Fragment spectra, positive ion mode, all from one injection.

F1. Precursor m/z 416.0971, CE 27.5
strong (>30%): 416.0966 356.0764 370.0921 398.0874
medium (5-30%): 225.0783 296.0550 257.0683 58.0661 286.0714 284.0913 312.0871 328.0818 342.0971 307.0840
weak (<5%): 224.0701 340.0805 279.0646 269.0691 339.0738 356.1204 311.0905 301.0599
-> Composition C20H18NO9+; not identified further. Confidence 0.95.
Annotated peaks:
- 416.0966: C20H18NO9+ precursor
- 398.0874: C20H16NO8+ (H2O lost)
- 370.0921: C19H16NO7+ (CH2O2 lost)
- 356.0764: C18H14NO7+ (C2H4O2 lost)
- 342.0971: C18H16NO6+ (C2H2O3 lost)
- 340.0805: C18H14NO6+ (C2H4O3 lost)
- 328.0818: C17H14NO6+ (C3H4O3 lost)
- 312.0871: C17H14NO5+
- 307.0840: C18H13NO4+•
- 296.0550: C16H10NO5+
- 286.0714: C15H12NO5+
- 284.0913: C16H14NO4+
- 279.0646: C17H11O4+
- 257.0683: C14H11NO4+•
- 225.0783: C14H11NO2+•
- 224.0701: C14H10NO2+
- 58.0661: C3H8N+

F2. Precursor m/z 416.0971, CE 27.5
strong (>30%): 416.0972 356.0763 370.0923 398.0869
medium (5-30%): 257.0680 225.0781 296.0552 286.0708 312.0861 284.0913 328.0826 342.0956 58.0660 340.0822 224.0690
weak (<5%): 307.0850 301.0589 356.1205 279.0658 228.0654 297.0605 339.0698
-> Composition C20H18NO9+; not identified further. Confidence 0.95.
Annotated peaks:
- 416.0972: C20H18NO9+ precursor
- 398.0869: C20H16NO8+ (H2O lost)
- 370.0923: C19H16NO7+ (CH2O2 lost)
- 356.0763: C18H14NO7+ (C2H4O2 lost)
- 340.0822: C18H14NO6+ (C2H4O3 lost)
- 328.0826: C17H14NO6+ (C3H4O3 lost)
- 312.0861: C17H14NO5+
- 296.0552: C16H10NO5+
- 286.0708: C15H12NO5+
- 284.0913: C16H14NO4+
- 257.0680: C14H11NO4+•
- 225.0781: C14H11NO2+•
- 224.0690: C11H12O5+•
- 58.0660: C3H8N+

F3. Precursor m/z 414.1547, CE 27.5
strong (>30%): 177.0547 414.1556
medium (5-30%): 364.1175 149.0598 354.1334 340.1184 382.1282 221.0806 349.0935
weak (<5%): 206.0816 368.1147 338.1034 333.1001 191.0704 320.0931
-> Composition C22H24NO7+; not identified further. Confidence 0.96.
Annotated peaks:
- 414.1556: C22H24NO7+ precursor
- 382.1282: C21H20NO6+ (CH4O lost)
- 364.1175: C21H18NO5+ (CH6O2 lost)
- 354.1334: C20H20NO5+ (C2H4O2 lost)
- 340.1184: C19H18NO5+ (C3H6O2 lost)
- 221.0806: C12H13O4+
- 177.0547: C10H9O3+
- 149.0598: C9H9O2+

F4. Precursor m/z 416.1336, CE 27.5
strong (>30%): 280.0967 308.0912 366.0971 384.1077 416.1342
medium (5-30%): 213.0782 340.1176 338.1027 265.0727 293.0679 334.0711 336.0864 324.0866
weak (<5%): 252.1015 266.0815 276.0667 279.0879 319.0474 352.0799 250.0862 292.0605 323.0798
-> Composition C21H22NO8+; not identified further. Confidence 0.98.
Annotated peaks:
- 416.1342: C21H22NO8+ precursor
- 384.1077: C20H18NO7+ (CH4O lost)
- 366.0971: C20H16NO6+ (CH6O2 lost)
- 340.1176: C19H18NO5+ (C2H4O3 lost)
- 338.1027: C19H16NO5+ (C2H6O3 lost)
- 336.0864: C19H14NO5+ (C2H8O3 lost)
- 334.0711: C19H12NO5+ (C2H10O3 lost)
- 324.0866: C18H14NO5+ (C3H8O3 lost)
- 308.0912: C18H14NO4+
- 293.0679: C17H11NO4+•
- 280.0967: C17H14NO3+
- 266.0815: C16H12NO3+
- 265.0727: C16H11NO3+•
- 252.1015: C16H14NO2+
- 213.0782: C13H11NO2+•

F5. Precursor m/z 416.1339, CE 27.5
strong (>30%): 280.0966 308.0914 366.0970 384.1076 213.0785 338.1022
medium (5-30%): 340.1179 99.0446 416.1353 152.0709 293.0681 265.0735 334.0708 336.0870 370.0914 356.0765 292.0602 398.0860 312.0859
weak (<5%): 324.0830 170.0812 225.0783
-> Composition C21H22NO8+; not identified further. Confidence 0.98.
Annotated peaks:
- 416.1353: C21H22NO8+ precursor
- 384.1076: C20H18NO7+ (CH4O lost)
- 370.0914: C19H16NO7+ (C2H6O lost)
- 366.0970: C20H16NO6+ (CH6O2 lost)
- 356.0765: C18H14NO7+ (C3H8O lost)
- 340.1179: C19H18NO5+ (C2H4O3 lost)
- 338.1022: C19H16NO5+ (C2H6O3 lost)
- 336.0870: C19H14NO5+ (C2H8O3 lost)
- 334.0708: C19H12NO5+ (C2H10O3 lost)
- 312.0859: C17H14NO5+
- 308.0914: C18H14NO4+
- 293.0681: C17H11NO4+•
- 280.0966: C17H14NO3+
- 265.0735: C16H11NO3+•
- 213.0785: C13H11NO2+•
- 152.0709: C8H10NO2+
- 99.0446: C5H7O2+

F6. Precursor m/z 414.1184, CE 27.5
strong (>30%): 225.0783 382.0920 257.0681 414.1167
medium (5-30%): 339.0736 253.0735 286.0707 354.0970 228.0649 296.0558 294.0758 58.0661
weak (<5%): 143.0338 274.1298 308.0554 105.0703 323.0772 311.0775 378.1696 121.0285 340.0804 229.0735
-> Best ion formula, uncertain: C21H20NO8+. Confidence 0.51.
Annotated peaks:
- 414.1167: C21H20NO8+ precursor
- 382.0920: C20H16NO7+ (CH4O lost)
- 354.0970: C19H16NO6+ (C2H4O2 lost)
- 339.0736: C18H13NO6+•
- 308.0554: C17H10NO5+
- 296.0558: C16H10NO5+
- 294.0758: C17H12NO4+
- 286.0707: C15H12NO5+
- 257.0681: C14H11NO4+•
- 253.0735: C15H11NO3+•
- 228.0649: C13H10NO3+
- 225.0783: C14H11NO2+•
- 143.0338: C6H7O4+
- 58.0661: C3H8N+

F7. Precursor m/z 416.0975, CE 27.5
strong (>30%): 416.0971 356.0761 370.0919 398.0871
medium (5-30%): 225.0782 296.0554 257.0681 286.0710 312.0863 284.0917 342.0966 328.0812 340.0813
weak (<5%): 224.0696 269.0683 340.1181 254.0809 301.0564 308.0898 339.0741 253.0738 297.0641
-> Composition C20H18NO9+; not identified further. Confidence 0.95.
Annotated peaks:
- 416.0971: C20H18NO9+ precursor
- 398.0871: C20H16NO8+ (H2O lost)
- 370.0919: C19H16NO7+ (CH2O2 lost)
- 356.0761: C18H14NO7+ (C2H4O2 lost)
- 342.0966: C18H16NO6+ (C2H2O3 lost)
- 340.0813: C18H14NO6+ (C2H4O3 lost)
- 328.0812: C17H14NO6+ (C3H4O3 lost)
- 312.0863: C17H14NO5+
- 296.0554: C16H10NO5+
- 286.0710: C15H12NO5+
- 284.0917: C16H14NO4+
- 257.0681: C14H11NO4+•
- 254.0809: C15H12NO3+
- 225.0782: C14H11NO2+•

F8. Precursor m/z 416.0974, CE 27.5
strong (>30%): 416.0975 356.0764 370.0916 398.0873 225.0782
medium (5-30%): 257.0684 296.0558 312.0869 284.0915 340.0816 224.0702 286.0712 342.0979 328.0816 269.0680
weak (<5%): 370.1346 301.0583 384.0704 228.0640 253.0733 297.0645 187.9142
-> Composition C20H18NO9+; not identified further. Confidence 0.95.
Annotated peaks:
- 416.0975: C20H18NO9+ precursor
- 398.0873: C20H16NO8+ (H2O lost)
- 384.0704: C19H14NO8+ (CH4O lost)
- 370.0916: C19H16NO7+ (CH2O2 lost)
- 356.0764: C18H14NO7+ (C2H4O2 lost)
- 342.0979: C18H16NO6+ (C2H2O3 lost)
- 340.0816: C18H14NO6+ (C2H4O3 lost)
- 328.0816: C17H14NO6+ (C3H4O3 lost)
- 312.0869: C17H14NO5+
- 296.0558: C16H10NO5+
- 286.0712: C15H12NO5+
- 284.0915: C16H14NO4+
- 269.0680: C15H11NO4+•
- 257.0684: C14H11NO4+•
- 225.0782: C14H11NO2+•
- 224.0702: C14H10NO2+

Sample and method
Organism listed for the study: Coptis chinensis
Mass spectrometer: Q Exactive
Dataset: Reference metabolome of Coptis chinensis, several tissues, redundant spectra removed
